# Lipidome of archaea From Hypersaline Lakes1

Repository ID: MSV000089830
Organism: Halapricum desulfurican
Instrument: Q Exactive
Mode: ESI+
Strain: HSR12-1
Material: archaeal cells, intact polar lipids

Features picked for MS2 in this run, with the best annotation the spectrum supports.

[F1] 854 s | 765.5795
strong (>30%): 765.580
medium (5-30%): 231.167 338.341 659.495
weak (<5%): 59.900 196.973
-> Not annotated.

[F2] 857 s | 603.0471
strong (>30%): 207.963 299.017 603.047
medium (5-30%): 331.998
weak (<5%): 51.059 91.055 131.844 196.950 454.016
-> No annotation.

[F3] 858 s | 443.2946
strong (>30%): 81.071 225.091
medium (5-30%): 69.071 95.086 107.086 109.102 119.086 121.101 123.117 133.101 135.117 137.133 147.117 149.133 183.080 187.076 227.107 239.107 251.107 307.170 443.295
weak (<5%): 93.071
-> Ion formula C31H39O2+; adduct and structure open. Class: Prenol lipids.
Peak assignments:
443.295 C31H39O2+ precursor
227.107 C15H15O2+
225.091 C15H13O2+
187.076 C12H11O2+
183.080 C13H11O+
149.133 C11H17+
147.117 C11H15+
137.133 C10H17+
135.117 C10H15+
133.101 C10H13+
123.117 C9H15+
121.101 C9H13+
119.086 C9H11+
109.102 C8H13+
107.086 C8H11+
95.086 C7H11+
93.071 C7H9+
81.071 C6H9+
69.071 C5H9+

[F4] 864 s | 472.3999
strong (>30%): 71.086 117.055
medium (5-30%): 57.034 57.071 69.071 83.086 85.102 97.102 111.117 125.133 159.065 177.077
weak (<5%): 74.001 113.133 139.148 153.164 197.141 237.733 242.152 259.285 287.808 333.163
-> Ion C27H54NO5+, likely [M+NH4]+ of C27H50O5; structure open. Class: Prenol lipids.
Chance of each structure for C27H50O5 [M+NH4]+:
CC(=O)OCC(COCC=C(C)CCCC(C)CCCC(C)CCCC(C)C)OC(C)=O (in silico), p=15%
something else, p=85%
Peak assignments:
177.077 C7H13O5+
159.065 C7H11O4+
153.164 C11H21+
125.133 C9H17+
117.055 C5H9O3+
113.133 C8H17+
111.117 C8H15+
97.102 C7H13+
85.102 C6H13+
83.086 C6H11+
71.086 C5H11+
69.071 C5H9+
57.071 C4H9+
57.034 C3H5O+

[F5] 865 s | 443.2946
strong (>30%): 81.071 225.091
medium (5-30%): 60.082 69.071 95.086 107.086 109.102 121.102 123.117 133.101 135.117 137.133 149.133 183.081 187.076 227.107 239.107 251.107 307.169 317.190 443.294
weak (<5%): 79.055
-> Ion formula C31H39O2+; adduct and structure open. Class: Prenol lipids.
Peak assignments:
443.294 C31H39O2+ precursor
239.107 C16H15O2+
227.107 C15H15O2+
225.091 C15H13O2+
187.076 C12H11O2+
183.081 C13H11O+
149.133 C11H17+
137.133 C10H17+
135.117 C10H15+
133.101 C10H13+
123.117 C9H15+
121.102 C9H13+
109.102 C8H13+
107.086 C8H11+
95.086 C7H11+
81.071 C6H9+
79.055 C6H7+
69.071 C5H9+
